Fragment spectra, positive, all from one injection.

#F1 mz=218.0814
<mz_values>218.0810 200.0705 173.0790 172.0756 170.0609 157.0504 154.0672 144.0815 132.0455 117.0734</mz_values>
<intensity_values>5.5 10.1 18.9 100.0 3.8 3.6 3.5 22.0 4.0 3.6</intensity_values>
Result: Fragment formulas: 200.0705 C12H10NO2+, 172.0756 C11H10NO+, 144.0815 C10H10N+, 132.0455 C8H6NO+. C12H12NO3+; most likely C12H11NO3 as [M+H]+. No structure assigned. It comes off at 195 s.

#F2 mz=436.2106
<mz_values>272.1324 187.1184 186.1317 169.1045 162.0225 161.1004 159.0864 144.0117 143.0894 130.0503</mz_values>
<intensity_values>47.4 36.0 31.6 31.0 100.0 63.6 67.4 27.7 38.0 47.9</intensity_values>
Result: Main product ions: 272.1324 C13H22NO3S+, 186.1317 C10H20NS+, 162.0225 C5H8NO3S+, 161.1004 C8H17OS+, 143.0894 C8H15S+, 130.0503 C5H8NO3+. C18H34N3O7S+; most likely C18H33N3O7S as [M+H]+. No structure assigned. Class: Carboxylic acids and derivatives. It comes off at 202 s.

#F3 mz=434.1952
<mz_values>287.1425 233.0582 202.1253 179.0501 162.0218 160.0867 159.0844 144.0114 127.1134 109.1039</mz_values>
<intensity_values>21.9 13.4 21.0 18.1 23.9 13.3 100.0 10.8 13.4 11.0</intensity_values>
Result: Fragments: 287.1425 C13H23N2O3S+, 202.1253 C10H20NOS+, 159.0844 C8H15OS+, 144.0114 C5H6NO2S+. C18H32N3O7S+; most likely C18H31N3O7S as [M+H]+. No structure assigned. Class: Carboxylic acids and derivatives. It comes off at 205 s.
Structure candidates for C18H31N3O7S [M+H]+, most likely first: CCCCCC(=O)CCSCC(NC(=O)CCC(N)C(=O)O)C(=O)NCC(=O)O (in silico) 21% | none of these 79%

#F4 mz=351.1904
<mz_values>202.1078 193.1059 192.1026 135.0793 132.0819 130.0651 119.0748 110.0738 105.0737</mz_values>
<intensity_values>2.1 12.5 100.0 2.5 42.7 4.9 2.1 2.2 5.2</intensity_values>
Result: Main product ions: 192.1026 C11H14NO2+, 132.0819 C9H10N+. C18H27N2O5+; most likely C18H26N2O5 as [M+H]+. No structure assigned. Class: Carboxylic acids and derivatives. It comes off at 211 s.
Structure candidates for C18H26N2O5 [M+H]+, most likely first: CC(C)CC(NC(=O)C(Cc1ccccc1)NCCC(=O)O)C(=O)O 37% | none of these 63%

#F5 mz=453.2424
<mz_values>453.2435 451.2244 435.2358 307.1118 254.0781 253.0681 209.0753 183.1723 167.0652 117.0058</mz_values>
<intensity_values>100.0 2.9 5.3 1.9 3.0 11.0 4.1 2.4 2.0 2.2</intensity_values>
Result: Main product ions: 435.2358 C21H32FN6OS+, 253.0681 C9H10FN6S+. C21H34FN6O2S+ fits the precursor and fragments; [M+H]+ of C21H33FN6O2S. Structure not assigned. It comes off at 232 s.

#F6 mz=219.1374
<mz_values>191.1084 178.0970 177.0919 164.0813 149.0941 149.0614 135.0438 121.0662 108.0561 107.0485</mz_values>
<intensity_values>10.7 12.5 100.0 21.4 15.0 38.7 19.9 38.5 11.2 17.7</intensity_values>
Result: Fragments: 177.0919 C11H13O2+, 135.0438 C8H7O2+, 121.0662 C8H9O+. The ion is C14H19O2+. It comes off at 288 s.
Structure candidates, most likely first: 2,2,7,7-tetramethyl-3,6-dihydrofuro[3,2-g][1]benzofuran, CC1(C)Cc2ccc3c(c2O1)OC(C)(C)C3 as [M+H]+ 23% | 2,2-dimethyl-7-(2-methylprop-2-enoxy)-3H-1-benzofuran, C=C(C)COc1cccc2c1OC(C)(C)C2 as [M+H]+ 5% | CC(C)(O)COc1cccc2c1OC(C)(C)C2 as [M+H-H2O]+ 4% | 3,7-dimethyl-2,3,4,7,8,9-hexahydropyrano[2,3-g]chromene, CC1COc2cc3c(cc2C1)OC(C)CC3 as [M+H]+ 3% | none of these 65%

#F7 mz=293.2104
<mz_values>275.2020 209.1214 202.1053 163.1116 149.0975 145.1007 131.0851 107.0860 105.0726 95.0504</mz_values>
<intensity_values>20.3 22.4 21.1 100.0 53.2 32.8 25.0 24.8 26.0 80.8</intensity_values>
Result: Fragments: 163.1116 C11H15O+, 149.0975 C10H13O+, 145.1007 C11H13+, 131.0851 C10H11+, 107.0860 C8H11+, 95.0504 C6H7O+. The ion is C18H29O3+. It comes off at 305 s.

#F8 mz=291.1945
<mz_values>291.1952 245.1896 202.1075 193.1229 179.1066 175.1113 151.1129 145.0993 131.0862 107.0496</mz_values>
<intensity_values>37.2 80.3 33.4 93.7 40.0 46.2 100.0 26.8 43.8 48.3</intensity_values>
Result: Peaks explained: 245.1896 C17H25O+, 193.1229 C12H17O2+, 151.1129 C10H15O+. The ion is C18H27O3+. It comes off at 330 s.

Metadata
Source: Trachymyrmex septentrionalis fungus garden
Instrument: maXis
Study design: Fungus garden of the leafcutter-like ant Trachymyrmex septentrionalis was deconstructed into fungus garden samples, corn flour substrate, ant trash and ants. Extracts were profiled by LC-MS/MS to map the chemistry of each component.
Extract: dichloromethane:methanol 2:1
Material: fungus garden
Method: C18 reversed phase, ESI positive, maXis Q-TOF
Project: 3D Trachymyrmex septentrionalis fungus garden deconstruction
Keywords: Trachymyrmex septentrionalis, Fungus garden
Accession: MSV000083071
